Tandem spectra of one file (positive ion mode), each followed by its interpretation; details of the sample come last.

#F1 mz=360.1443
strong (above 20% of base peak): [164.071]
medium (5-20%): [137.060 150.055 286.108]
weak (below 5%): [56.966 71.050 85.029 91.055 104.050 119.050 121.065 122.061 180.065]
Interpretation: Likely formula C19H21NO6 ([M+H]+, ion C19H22NO6+). Confidence 0.96. Collision energy 27.5.

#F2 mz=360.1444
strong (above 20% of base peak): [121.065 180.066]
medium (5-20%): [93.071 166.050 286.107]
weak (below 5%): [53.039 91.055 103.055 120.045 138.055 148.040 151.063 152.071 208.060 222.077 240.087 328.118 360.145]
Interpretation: Likely formula C19H21NO6 ([M+H]+, ion C19H22NO6+). Confidence 0.97. Collision energy 27.5.

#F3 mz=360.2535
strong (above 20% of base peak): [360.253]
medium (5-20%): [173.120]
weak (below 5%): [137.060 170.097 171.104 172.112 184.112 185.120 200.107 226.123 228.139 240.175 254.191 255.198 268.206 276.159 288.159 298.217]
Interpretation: Ion formula C22H34NO3+; adduct and structure open. Confidence 0.92. Collision energy 27.5.

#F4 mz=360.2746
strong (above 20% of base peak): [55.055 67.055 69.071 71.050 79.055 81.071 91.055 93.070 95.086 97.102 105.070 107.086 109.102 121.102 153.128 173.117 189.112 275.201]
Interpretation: Likely formula C19H34O5 ([M+NH4]+, ion C19H38NO5+). Class: Fatty Acyls. Confidence 0.96. Collision energy 27.5.

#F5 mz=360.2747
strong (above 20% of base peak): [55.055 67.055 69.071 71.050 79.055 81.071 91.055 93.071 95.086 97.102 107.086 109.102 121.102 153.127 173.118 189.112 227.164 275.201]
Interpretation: Likely formula C19H34O5 ([M+NH4]+, ion C19H38NO5+). Class: Fatty Acyls. Confidence 0.94. Collision energy 27.5.

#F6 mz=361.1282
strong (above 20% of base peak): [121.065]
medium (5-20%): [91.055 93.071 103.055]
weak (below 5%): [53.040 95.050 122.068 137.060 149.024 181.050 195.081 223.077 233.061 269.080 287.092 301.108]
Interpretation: Best ion formula, uncertain: C19H21O7+. Confidence 0.80. Collision energy 27.5.
Structure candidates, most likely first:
CC=C1C(=O)OC=C(C(=O)OC)C1CC(=O)OCCc1ccc(O)cc1 as [M+H]+ (in silico): 9%
COC(=O)C1=COC2COC(O)C2C1CC(=O)OCCc1ccc(O)cc1 as [M+H-H2O]+: 7%
something else: 84%

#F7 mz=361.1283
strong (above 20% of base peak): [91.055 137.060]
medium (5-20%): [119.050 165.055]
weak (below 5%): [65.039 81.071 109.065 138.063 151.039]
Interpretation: Ion formula C19H21O7+; adduct and structure open. Confidence 0.99. Collision energy 27.5.
Structure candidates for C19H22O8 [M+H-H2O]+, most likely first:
Oleuropein aglycone, CC=C1C(O)OC=C(C(=O)OC)C1CC(=O)OCCc1ccc(O)c(O)c1: 30%
2-(3,4-Dihydroxyphenylethyl)-6-epi-elenaiate, COC(=O)C1=COC(C)C(C=O)C1CC(=O)OCCc1ccc(O)c(O)c1: 6%
COC(=O)CC1C(C(=O)OCCc2ccc(O)c(O)c2)=COC(C)C1C=O: 5%
oleuropein (aldehyde form), CC(=O)OC1=COC(C)C(C=O)C1CC(=O)OCCc1ccc(O)c(O)c1: 4%
something else: 55%

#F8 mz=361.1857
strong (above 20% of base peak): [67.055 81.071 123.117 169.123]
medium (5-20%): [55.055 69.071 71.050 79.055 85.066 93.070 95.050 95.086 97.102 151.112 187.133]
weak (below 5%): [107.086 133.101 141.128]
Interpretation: Ion formula C17H29O8+; adduct and structure open. Confidence 0.99. Collision energy 27.5.

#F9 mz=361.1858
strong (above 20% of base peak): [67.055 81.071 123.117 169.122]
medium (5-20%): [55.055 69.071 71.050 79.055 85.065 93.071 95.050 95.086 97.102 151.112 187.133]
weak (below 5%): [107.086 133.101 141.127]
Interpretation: Ion formula C17H29O8+; adduct and structure open. Confidence 0.99. Collision energy 27.5.

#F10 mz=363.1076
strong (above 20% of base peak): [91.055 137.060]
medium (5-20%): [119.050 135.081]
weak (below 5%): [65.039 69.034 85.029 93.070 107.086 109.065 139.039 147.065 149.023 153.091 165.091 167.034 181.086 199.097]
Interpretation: Best ion formula, uncertain: C18H19O8+. Confidence 0.69. Collision energy 27.5.
Structure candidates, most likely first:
COC(=O)C1=COC(O)C(C=O)C1CC(=O)OCCc1ccc(O)c(O)c1 as [M+H-H2O]+: 16%
CC=C1C(=O)OC=C(C(=O)O)C1CC(=O)OCCc1ccc(O)c(O)c1 as [M+H]+ (in silico): 3%
something else: 81%

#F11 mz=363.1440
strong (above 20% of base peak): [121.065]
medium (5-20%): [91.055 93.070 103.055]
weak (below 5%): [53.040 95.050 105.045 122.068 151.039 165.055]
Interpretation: Ion formula C19H23O7+; adduct and structure open. Confidence 1.00. Collision energy 27.5.

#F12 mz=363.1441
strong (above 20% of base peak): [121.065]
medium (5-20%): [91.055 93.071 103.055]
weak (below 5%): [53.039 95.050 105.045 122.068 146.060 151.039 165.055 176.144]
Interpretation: Ion formula C19H23O7+; adduct and structure open. Confidence 1.00. Collision energy 27.5.

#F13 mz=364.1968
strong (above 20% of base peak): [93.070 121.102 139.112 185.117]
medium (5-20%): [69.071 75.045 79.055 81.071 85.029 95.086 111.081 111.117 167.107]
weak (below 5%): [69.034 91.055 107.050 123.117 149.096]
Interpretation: Likely formula C16H26O8 ([M+NH4]+, ion C16H30NO8+). Confidence 0.96. Collision energy 27.5.

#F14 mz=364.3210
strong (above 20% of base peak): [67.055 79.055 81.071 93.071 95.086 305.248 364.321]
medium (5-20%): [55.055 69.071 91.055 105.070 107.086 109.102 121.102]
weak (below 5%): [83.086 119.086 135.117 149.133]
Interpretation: Likely formula C23H42NO2 ([M]+, ion C23H42NO2+). Class: Organonitrogen compounds. Confidence 0.94. Collision energy 27.5.

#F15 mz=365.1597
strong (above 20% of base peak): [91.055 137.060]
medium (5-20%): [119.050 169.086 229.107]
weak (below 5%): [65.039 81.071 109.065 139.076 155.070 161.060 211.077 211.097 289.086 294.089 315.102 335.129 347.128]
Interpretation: Likely formula C19H24O7 ([M+H]+, ion C19H25O7+). Confidence 0.91. Collision energy 27.5.

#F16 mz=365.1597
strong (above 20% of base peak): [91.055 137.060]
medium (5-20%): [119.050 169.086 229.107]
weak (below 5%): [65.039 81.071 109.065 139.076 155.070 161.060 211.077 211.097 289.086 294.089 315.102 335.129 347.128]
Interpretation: Likely formula C19H24O7 ([M+H]+, ion C19H25O7+). Class: Phenols. Confidence 0.91. Collision energy 27.5.

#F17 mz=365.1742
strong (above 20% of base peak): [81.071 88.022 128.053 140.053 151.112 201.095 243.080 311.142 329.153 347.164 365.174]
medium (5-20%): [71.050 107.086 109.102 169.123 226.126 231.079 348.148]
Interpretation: Ion C15H29N2O6S+; neutral C15H28N2O6S, RDBE 3; structure open. Collision energy 27.5.

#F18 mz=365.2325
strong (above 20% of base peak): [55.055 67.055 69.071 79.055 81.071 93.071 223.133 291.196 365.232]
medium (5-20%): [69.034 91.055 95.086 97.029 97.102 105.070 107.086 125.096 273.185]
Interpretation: Ion formula C21H33O5+; adduct and structure open. Confidence 0.99. Collision energy 27.5.

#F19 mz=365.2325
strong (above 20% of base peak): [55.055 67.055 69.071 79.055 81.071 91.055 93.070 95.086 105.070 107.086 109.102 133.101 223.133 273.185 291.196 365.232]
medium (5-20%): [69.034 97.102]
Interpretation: Ion formula C21H33O5+; adduct and structure open. Confidence 1.00. Collision energy 27.5.

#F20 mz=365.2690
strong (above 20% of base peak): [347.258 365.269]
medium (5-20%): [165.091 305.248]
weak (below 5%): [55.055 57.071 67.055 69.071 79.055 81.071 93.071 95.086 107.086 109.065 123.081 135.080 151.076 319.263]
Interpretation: Ion formula C22H37O4+; adduct and structure open. Confidence 0.99. Collision energy 27.5.

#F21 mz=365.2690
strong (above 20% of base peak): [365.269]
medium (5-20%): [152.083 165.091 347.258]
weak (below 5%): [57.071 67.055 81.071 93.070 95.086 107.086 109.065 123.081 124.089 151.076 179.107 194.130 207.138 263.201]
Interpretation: Ion formula C22H37O4+; adduct and structure open. Confidence 1.00. Collision energy 27.5.

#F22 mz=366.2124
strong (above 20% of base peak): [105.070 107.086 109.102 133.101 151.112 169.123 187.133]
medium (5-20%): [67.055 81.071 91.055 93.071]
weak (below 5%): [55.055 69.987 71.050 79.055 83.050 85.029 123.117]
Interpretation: Likely formula C16H28O8 ([M+NH4]+, ion C16H32NO8+). Confidence 0.97. Collision energy 27.5.

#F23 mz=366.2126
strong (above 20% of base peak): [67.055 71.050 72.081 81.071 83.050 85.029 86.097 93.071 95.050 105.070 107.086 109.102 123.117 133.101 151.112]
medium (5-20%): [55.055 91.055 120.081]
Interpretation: Ion formula C16H32NO8+; adduct and structure open. Confidence 1.00. Collision energy 27.5.

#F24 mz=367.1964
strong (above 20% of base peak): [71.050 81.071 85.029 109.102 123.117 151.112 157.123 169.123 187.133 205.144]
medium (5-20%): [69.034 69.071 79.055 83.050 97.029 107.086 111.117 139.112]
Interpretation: Likely formula C16H30O9 ([M+H]+, ion C16H31O9+). Confidence 0.96. Collision energy 27.5.

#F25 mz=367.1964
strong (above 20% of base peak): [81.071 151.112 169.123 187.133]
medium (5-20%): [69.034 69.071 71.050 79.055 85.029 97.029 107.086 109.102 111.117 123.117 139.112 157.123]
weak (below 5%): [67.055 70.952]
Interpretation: Likely formula C16H30O9 ([M+H]+, ion C16H31O9+). Confidence 0.96. Collision energy 27.5.

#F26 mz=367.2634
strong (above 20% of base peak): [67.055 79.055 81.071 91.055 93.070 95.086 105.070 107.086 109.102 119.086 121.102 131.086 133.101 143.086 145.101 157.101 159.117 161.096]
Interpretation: Ion formula C25H35O2+; adduct and structure open. Class: Prenol lipids. Confidence 0.99. Collision energy 27.5.

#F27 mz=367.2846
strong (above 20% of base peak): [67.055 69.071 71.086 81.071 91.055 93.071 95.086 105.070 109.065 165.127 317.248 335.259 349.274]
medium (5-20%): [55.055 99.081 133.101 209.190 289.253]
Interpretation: Ion formula C22H39O4+; adduct and structure open. Confidence 0.99. Collision energy 27.5.

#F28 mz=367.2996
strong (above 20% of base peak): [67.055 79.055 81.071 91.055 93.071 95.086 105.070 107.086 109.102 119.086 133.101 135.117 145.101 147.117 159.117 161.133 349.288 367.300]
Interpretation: Ion formula C26H39O+; adduct and structure open. Class: Steroids and steroid derivatives. Confidence 0.97. Collision energy 27.5.
Structure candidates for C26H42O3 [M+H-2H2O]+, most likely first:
CCC(=O)CCC(C)C1CCC2C3C(O)C=C4CC(O)CCC4(C)C3CCC12C (in silico): 11%
CC12CCC(O)CC1=CCC1C2CCC2(C)C(CCCC3(O)CCOC3)CCC12: 5%
C=CC(=O)CCC(C)C1CCC2C3CC(O)C4CC(O)CCC4(C)C3CCC12C (in silico): 3%
something else: 81%

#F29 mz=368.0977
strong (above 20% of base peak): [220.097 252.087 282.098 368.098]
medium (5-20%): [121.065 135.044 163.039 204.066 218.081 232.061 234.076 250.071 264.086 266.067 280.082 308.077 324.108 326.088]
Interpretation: Best ion formula, uncertain: C16H18NO9+. Confidence 0.62. Collision energy 27.5.

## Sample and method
Study organism: Osmanthus fragrans
Instrument: Q Exactive
Study: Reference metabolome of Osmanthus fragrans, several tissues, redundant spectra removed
